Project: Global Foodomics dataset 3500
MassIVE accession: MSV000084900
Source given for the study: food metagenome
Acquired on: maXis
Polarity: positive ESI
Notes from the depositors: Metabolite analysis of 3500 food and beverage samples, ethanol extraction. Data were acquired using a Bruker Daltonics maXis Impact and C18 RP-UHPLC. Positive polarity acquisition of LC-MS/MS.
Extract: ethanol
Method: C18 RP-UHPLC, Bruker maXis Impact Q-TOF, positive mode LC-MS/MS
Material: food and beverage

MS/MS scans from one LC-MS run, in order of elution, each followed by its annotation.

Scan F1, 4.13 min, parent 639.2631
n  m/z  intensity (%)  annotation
1  271.044  7  C9H12NaO8+
2  373.204  12  C22H29O5+
3  391.211  51
4  392.211  13
5  458.263  2
6  553.271  2
7  595.274  17  C28H44NaO12+ loss of CO2
8  596.283  8
9  602.019  10
10  639.262  100  C29H44NaO14+ precursor
Call: C29H44NaO14+; most likely C29H44O14 as [M+Na]+. No structure assigned.

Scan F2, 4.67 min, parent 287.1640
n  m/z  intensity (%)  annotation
1  143.087  42  C11H11+ loss of C7H12O3
2  145.101  55  C11H13+ loss of C7H10O3
3  155.084  30
4  157.102  58  C12H13+ loss of C6H10O3
5  183.117  35  C14H15+ loss of C4H8O3
6  185.097  36  C13H13O+ loss of C5H10O2
7  199.148  34  C15H19+ loss of C3H4O3
8  223.148  79  C17H19+ loss of CH2O2 + H2O
9  241.159  100  C17H21O+ loss of CH2O2
10  269.152  32
Call: Ion formula C18H23O3+; adduct and structure open.

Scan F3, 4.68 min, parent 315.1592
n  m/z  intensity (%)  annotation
1  143.086  19  C11H11+ loss of C8H12O4
2  145.100  19
3  157.101  20  C12H13+ loss of C7H10O4
4  183.117  25  C14H15+ loss of C5H8O4
5  199.148  32  C15H19+ loss of C4H4O4
6  223.148  28  C17H19+ loss of C2H4O4
7  227.142  22  C16H19O+ loss of C3H4O3
8  241.158  64  C17H21O+ loss of C2H2O3
9  269.154  100  C18H21O2+ loss of CH2O2
10  270.155  24
Call: Ion formula C19H23O4+; adduct and structure open.

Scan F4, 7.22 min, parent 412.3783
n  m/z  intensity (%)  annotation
1  85.103  6
2  102.091  12  C5H12NO+
3  123.116  14
4  184.076  11
5  255.232  81  C16H31O2+ loss of C9H19NO
6  256.235  15
7  272.255  11
8  312.290  100  C19H38NO2+ loss of C6H12O
9  313.292  28
10  412.378  48  C25H50NO3+ precursor
Call: C25H50NO3+; most likely C25H49NO3 as [M+H]+. No structure assigned.
Chance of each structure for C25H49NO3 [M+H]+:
- CCCCCCCCCCCCCC(=O)OCCN1C(C)(C)CC(O)CC1(C)C (in silico): 20%
- something else: 80%

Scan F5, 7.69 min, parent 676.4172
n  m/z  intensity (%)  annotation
1  95.086  6  C7H11+
2  125.002  4
3  184.073  100  C5H15NO4P+
4  185.078  8
5  364.150  4
6  491.378  9
7  535.400  45  C32H55O6+ loss of C2H8NO4P
8  536.398  17  C31H54NO6+ loss of C3H9O4P
9  626.389  6
10  674.437  9
Call: Ion formula C34H63NO10P+; adduct and structure open. Class: Glycerophospholipids.

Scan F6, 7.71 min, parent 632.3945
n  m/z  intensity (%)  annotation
1  81.071  6
2  109.101  14  C8H13+
3  155.106  10  C9H15O2+
4  173.116  5
5  306.279  5  C20H36NO+
6  337.274  6  C21H37O3+
7  352.150  6
8  491.374  100  C30H51O5+ loss of C2H8NO4P
9  492.377  35
10  614.378  5
Call: Ion formula C32H59NO9P+; adduct and structure open. Class: Glycerophospholipids.

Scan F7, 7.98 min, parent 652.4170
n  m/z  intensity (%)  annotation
1  95.085  11  C7H11+
2  155.105  12
3  184.074  63  C5H15NO4P+
4  239.237  9  C16H31O+
5  313.276  14  C19H37O3+
6  467.374  16  C28H51O5+ loss of C4H12NO5P
7  479.371  12
8  511.400  100  C30H55O6+ loss of C2H8NO4P
9  512.402  30
10  603.384  10
Call: Ion formula C32H63NO10P+; adduct and structure open. Class: Glycerophospholipids.

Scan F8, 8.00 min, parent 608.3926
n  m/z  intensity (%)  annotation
1  109.101  19  C8H13+
2  155.106  16  C9H15O2+
3  180.142  4
4  198.147  6
5  229.144  6  C12H21O4+
6  239.240  6
7  313.274  8  C19H37O3+
8  467.374  100  C28H51O5+ loss of C2H8NO4P
9  468.378  39
10  469.384  10
Call: Ion formula C30H59NO9P+; adduct and structure open. Class: Glycerophospholipids.

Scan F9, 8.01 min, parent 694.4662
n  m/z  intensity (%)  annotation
1  184.073  100  C5H15NO4P+
2  185.077  6
3  335.261  2
4  413.179  2
5  519.293  2
6  691.402  15
7  692.409  8
8  694.466  12  C35H69NO10P+ precursor
Call: Ion formula C35H69NO10P+; adduct and structure open. Class: Glycerophospholipids.

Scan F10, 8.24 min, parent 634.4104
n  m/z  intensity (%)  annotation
1  109.102  5  C8H13+
2  135.117  11  C10H15+
3  153.127  5  C10H17O+
4  181.122  10  C11H17O2+
5  224.164  5
6  239.235  6
7  313.276  7
8  493.388  100  C30H53O5+ loss of C2H8NO4P
9  494.393  33
10  497.387  7  C29H53O6+ loss of C3H8NO3P
Call: Ion formula C32H61NO9P+; adduct and structure open. Class: Glycerophospholipids.

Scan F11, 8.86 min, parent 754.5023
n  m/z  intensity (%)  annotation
1  93.068  5
2  147.117  4  C11H15+
3  184.073  33  C5H15NO4P+
4  259.205  7
5  315.229  8
6  595.472  100
7  596.477  48
8  597.481  11
9  611.471  6  C39H63O5+ loss of C2H10NO4P
10  612.474  4
Call: Ion formula C41H73NO9P+; adduct and structure open. Class: Glycerophospholipids.

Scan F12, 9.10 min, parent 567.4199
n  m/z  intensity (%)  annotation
1  105.070  56  C8H9+
2  107.085  47  C8H11+
3  119.085  90  C9H11+
4  121.102  61  C9H13+
5  133.100  90
6  145.101  100  C11H13+
7  147.117  63  C11H15+
8  157.102  49  C12H13+
9  159.115  46
10  175.150  49
Call: Ion formula C40H55O2+; adduct and structure open. Class: Prenol lipids.

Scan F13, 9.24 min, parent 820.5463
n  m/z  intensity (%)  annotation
1  146.981  15  C2H5NaO4P+
2  184.073  100
3  185.076  15
4  186.078  11
5  637.479  71
6  638.484  32
7  639.487  7
8  761.472  43  C41H71NaO9P+ loss of C3H9N
9  762.474  19
10  820.545  52  C44H80NNaO9P+ precursor
Call: Ion formula C44H80NNaO9P+; adduct and structure open. Class: Glycerophospholipids.

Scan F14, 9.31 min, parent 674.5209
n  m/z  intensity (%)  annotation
1  121.101  4  C9H13+
2  230.212  11  C13H28NO2+
3  264.268  9  C18H34N+
4  282.279  22  C18H36NO+
5  476.448  7  C31H58NO2+ loss of C6H14O7
6  494.457  100  C31H60NO3+ loss of C6H12O6
7  495.460  33
8  496.464  5
9  512.467  22  C31H62NO4+ loss of C6H10O5
10  513.469  8
Call: C37H72NO9+; most likely C37H71NO9 as [M+H]+. No structure assigned. Class: Sphingolipids.

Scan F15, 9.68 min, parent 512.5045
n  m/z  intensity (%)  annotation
1  228.231  7
2  256.264  100  C16H34NO+
3  257.265  11
4  283.263  99  C18H35O2+
5  284.265  16
6  311.295  11  C20H39O2+
7  510.349  24
8  510.531  4
9  510.847  10
10  512.504  66  C32H66NO3+ precursor
Call: Ion formula C32H66NO3+; adduct and structure open. Class: Fatty Acyls.

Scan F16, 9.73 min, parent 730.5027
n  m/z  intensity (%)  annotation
1  184.073  40  C5H15NO4P+
2  277.216  44  C18H29O2+
3  293.210  17
4  351.254  15  C21H35O4+
5  552.499  35  C34H66NO4+ loss of C5H7O5P
6  553.506  13
7  570.509  17  C34H68NO5+ loss of C5H5O4P
8  589.484  100  C37H65O5+ loss of C2H8NO4P
9  590.486  38
10  595.472  16  C32H68O7P+ loss of C7H5NO2
Call: Ion formula C39H73NO9P+; adduct and structure open. Class: Glycerophospholipids.

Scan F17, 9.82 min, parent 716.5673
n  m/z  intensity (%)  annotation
1  184.073  29  C9H12O4+•
2  262.252  20
3  280.263  36  C18H34NO+
4  298.274  34  C18H36NO2+
5  316.286  23  C18H38NO3+
6  518.495  16  C34H64NO2+ loss of C6H14O7
7  536.504  100  C34H66NO3+ loss of C6H12O6
8  537.508  42
9  554.516  49  C34H68NO4+ loss of C6H10O5
10  555.518  24
Call: C40H78NO9+; most likely C40H77NO9 as [M+H]+. No structure assigned. Class: Fatty Acyls.

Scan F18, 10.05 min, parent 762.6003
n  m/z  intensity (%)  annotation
1  120.966  20
2  164.008  63
3  184.073  100  C5H15NO4P+
4  597.489  26
5  601.520  17  C39H69O4+ loss of C3H16NO4P
6  619.470  53  C34H68O7P+ loss of C8H17NO
7  620.474  23
8  717.448  26
9  718.453  14
10  760.490  48
Call: [M+H]+ of PC 34:0, C42H84NO8P (rule-based lipid annotation).

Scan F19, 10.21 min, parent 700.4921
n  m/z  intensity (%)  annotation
1  135.116  5
2  184.073  17  C5H15NO4P+
3  225.222  6  C15H29O+
4  293.211  10  C18H29O3+
5  335.258  6  C21H35O3+
6  355.070  7
7  559.473  100  C36H63O4+ loss of C2H8NO4P
8  560.476  38
9  561.479  7
10  605.478  6
Call: Ion formula C38H71NO8P+; adduct and structure open. Class: Glycerophospholipids.

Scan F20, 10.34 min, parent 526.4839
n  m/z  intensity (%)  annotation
1  121.101  14  C9H13+
2  135.117  18  C10H15+
3  244.227  25  C14H30NO2+
4  264.269  53  C18H34N+
5  282.279  68  C18H36NO+
6  283.285  20
7  508.474  100  C32H62NO3+ loss of H2O
8  509.475  28
9  523.605  84
10  524.604  24
Call: Ion formula C32H64NO4+; adduct and structure open.

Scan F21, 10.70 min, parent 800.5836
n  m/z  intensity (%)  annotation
1  146.982  14
2  184.074  100  C5H15NO4P+
3  185.076  7
4  524.205  3
5  597.493  4
6  619.473  13
7  620.476  6
8  743.466  9
9  744.469  5
10  800.585  11  C44H83NO9P+ precursor
Call: Lipid PC 36:3;O (C44H82NO9P, [M+H]+); chains and positions are not fixed.

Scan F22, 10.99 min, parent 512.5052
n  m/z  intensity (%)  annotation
1  228.233  57  C14H30NO+
2  229.235  8
3  266.285  60  C18H36N+
4  267.289  12
5  284.296  83  C18H38NO+
6  285.299  21
7  302.306  11  C18H40NO2+
8  476.485  10  C32H62NO+ loss of 2 H2O
9  494.494  100  C32H64NO2+ loss of H2O
10  495.497  37
Call: Level 3: C32H65NO3 | [M+H]+ | Cer 32:0;O2 or isomer. Only the total of carbons and double bonds is known.

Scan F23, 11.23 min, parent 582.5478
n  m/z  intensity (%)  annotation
1  262.254  69  C18H32N+
2  280.264  64  C18H34NO+
3  281.268  16
4  284.297  35  C18H38NO+
5  298.276  62  C18H36NO2+
6  316.286  26  C18H38NO3+
7  546.527  21  C36H68NO2+ loss of 2 H2O
8  564.536  100  C36H70NO3+ loss of H2O
9  565.541  45
10  582.546  16  C36H72NO4+ precursor
Call: C36H72NO4+; most likely C36H71NO4 as [M+H]+. No structure assigned. Class: Sphingolipids.

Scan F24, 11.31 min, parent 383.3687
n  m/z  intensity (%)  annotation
1  95.087  31  C7H11+
2  107.085  23  C8H11+
3  109.101  48  C8H13+
4  119.085  27  C9H11+
5  133.102  35  C10H13+
6  135.117  58  C10H15+
7  147.117  100  C11H15+
8  161.133  71  C12H17+
9  175.148  37  C13H19+
10  383.366  41  C28H47+ precursor
Call: Ion formula C28H47+; adduct and structure open. Class: Steroids and steroid derivatives.
Chance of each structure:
- Campesterol, CC(C)C(C)CCC(C)C1CCC2C3CC=C4CC(O)CCC4(C)C3CCC12C as [M+H-H2O]+: 26%
- 6alpha-hydroxycampestanol, CC(C)C(C)CCC(C)C1CCC2C3CC(O)C4CC(O)CCC4(C)C3CCC12C as [M+H-2H2O]+: 4%
- something else: 70%
